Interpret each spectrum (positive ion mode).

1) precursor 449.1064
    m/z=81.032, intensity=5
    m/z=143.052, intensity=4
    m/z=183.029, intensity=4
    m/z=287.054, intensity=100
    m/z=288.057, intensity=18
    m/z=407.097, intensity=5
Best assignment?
Composition C21H21O11+; not identified further. Estimated probability 1.00. Observed at 2.5 min.
Peak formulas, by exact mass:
81.032: C5H5O+
183.029: C8H7O5+
287.054: C15H11O6+
407.097: C19H19O10+

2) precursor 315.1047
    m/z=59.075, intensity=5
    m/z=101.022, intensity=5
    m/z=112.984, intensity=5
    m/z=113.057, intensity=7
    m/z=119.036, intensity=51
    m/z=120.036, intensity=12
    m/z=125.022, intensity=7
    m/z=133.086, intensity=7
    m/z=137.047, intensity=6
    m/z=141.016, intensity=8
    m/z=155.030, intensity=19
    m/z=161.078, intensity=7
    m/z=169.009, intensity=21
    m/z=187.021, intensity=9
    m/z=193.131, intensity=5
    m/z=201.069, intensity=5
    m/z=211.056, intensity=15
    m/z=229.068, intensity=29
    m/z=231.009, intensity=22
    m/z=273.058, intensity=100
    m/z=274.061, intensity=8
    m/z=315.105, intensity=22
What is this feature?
Ion C12H20NaO8+, likely [M+Na]+ of C12H20O8; structure open. This ion alone may not settle the call. Estimated probability 0.91. Observed at 2.8 min.
Peak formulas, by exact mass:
101.022: C4H5O3+
112.984: C2H2NaO4+
113.057: C4H10NaO2+
125.022: C6H5O3+
133.086: C6H13O3+
141.016: C4H6NaO4+
155.030: C5H8NaO4+
169.009: C5H6NaO5+
187.021: C5H8NaO6+
211.056: C8H12NaO5+
229.068: C8H14NaO6+
231.009: C6H8NaO8+
273.058: C9H14NaO8+
315.105: C12H20NaO8+ (precursor)

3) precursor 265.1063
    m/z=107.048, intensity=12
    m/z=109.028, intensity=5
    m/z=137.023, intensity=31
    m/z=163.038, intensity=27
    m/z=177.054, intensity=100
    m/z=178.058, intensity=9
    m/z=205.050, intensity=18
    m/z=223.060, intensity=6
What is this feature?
Ion C14H17O5+, likely [M+H]+ of C14H16O5; structure open. Estimated probability 0.98. Observed at 3.1 min.
Peak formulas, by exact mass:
107.048: C7H7O+
109.028: C6H5O2+
137.023: C7H5O3+
163.038: C9H7O3+
177.054: C10H9O3+
205.050: C11H9O4+
223.060: C11H11O5+

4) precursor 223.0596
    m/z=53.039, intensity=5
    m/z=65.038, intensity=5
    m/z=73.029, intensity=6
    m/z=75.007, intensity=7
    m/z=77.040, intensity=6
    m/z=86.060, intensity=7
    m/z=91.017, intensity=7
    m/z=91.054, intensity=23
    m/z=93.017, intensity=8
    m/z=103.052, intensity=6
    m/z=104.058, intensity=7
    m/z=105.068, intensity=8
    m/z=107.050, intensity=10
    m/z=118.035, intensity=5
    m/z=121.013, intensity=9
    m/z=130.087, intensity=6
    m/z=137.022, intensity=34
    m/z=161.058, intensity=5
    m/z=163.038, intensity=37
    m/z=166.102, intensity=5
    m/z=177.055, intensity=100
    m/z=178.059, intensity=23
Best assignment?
Ion C11H11O5+, likely [M+H]+ of C11H10O5; structure open. Estimated probability 0.93. Observed at 3.1 min.
Peak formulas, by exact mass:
53.039: C4H5+
65.038: C5H5+
73.029: C3H5O2+
75.007: C2H3O3+
91.054: C7H7+
93.017: C2H5O4+
107.050: C7H7O+
121.013: C3H5O5+
137.022: C7H5O3+
163.038: C9H7O3+
177.055: C10H9O3+

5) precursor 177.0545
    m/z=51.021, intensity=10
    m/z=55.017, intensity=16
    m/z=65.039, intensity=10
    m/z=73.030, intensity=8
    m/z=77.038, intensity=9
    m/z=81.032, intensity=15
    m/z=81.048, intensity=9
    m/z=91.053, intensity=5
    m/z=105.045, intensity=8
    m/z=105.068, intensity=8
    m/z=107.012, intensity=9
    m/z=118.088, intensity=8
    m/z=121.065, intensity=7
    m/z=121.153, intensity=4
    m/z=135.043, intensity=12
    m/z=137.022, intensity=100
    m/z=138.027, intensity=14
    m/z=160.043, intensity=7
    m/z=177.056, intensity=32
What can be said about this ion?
Composition C10H9O3+; not identified further. Estimated probability 1.00. Observed at 3.1 min.
Peak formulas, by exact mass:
55.017: C3H3O+
65.039: C5H5+
77.038: C6H5+
81.032: C5H5O+
91.053: C7H7+
121.065: C8H9O+
135.043: C8H7O2+
137.022: C7H5O3+
177.056: C10H9O3+ (precursor)

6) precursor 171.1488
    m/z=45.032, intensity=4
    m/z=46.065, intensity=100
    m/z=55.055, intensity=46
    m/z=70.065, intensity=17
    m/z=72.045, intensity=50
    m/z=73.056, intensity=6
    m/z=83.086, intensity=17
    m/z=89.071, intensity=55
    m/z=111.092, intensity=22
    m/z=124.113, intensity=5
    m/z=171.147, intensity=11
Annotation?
[M+H]+ of C9H18N2O: 3-Cyclohexyl-1,1-dimethylurea, CN(C)C(=O)NC1CCCCC1, or an isomer much like it. Estimated probability 0.94. Observed at 3.1 min.
Peak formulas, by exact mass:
45.032: C2H5O+
46.065: C2H8N+
55.055: C4H7+
70.065: C4H8N+
72.045: C3H6NO+
83.086: C6H11+
89.071: C3H9N2O+
111.092: C6H11N2+
171.147: C9H19N2O+ (precursor)
Structure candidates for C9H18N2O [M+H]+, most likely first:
3-Cyclohexyl-1,1-dimethylurea, CN(C)C(=O)NC1CCCCC1 45%
not listed 55%

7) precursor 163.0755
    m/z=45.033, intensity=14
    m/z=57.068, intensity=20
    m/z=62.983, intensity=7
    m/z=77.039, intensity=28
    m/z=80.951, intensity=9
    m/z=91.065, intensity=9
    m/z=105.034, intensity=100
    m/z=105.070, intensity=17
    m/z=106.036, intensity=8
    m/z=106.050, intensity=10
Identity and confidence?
Ion C10H11O2+, likely [M+H]+ of C10H10O2; structure open. Estimated probability 0.96. Observed at 3.4 min.
Peak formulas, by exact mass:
45.033: C2H5O+
77.039: C6H5+
105.034: C7H5O+
105.070: C8H9+
Structure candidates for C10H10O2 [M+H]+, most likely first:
Benzoylacetone, CC(=O)CC(=O)c1ccccc1 44%
1-(7-methoxycyclohepta-1,3,4,6-tetraen-1-yl)ethanone, COC1=CC=C=CC=C1C(C)=O 13%
1-phenylbutane-1,2-dione, CCC(=O)C(=O)c1ccccc1 5%
Allyl benzoate, C=CCOC(=O)c1ccccc1 4%
not listed 34%

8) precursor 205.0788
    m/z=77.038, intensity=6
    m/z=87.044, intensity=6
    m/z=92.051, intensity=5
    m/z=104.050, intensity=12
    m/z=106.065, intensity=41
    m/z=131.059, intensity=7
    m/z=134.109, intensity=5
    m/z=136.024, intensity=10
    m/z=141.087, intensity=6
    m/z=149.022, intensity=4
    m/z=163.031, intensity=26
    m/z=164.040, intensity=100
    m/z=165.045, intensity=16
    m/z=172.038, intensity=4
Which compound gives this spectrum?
Ion C11H13N2S+, likely [M+H]+ of C11H12N2S; structure open. Estimated probability 0.97. Observed at 3.4 min.
Peak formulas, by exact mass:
77.038: C6H5+
104.050: C7H6N+
106.065: C7H8N+
131.059: C8H7N2+
163.031: C8H7N2S+
164.040: C8H8N2S+•
Structure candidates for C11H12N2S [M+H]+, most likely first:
6-methyl-2-prop-2-enylsulfanyl-1H-benzimidazole, C=CCSc1nc2ccc(C)cc2[nH]1 38%
4-methyl-2-prop-2-enylsulfanyl-1H-benzimidazole, C=CCSc1nc2c(C)cccc2[nH]1 4%
not listed 58%

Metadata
Sample origin: Nepenthes x ventrata
Acquired on: Bruker Daltonics maXis series
Material: pitcher tissue
Treatment: fed Drosophila melanogaster
Time: 72 h
Method: diluted 1:10 injection, positive mode
Extract: non-polar (MTBE)
Dataset: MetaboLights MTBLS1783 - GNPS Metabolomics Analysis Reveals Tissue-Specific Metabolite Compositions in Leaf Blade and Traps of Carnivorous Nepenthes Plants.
Keywords: GNPS Metabolomics MetaboLights
MassIVE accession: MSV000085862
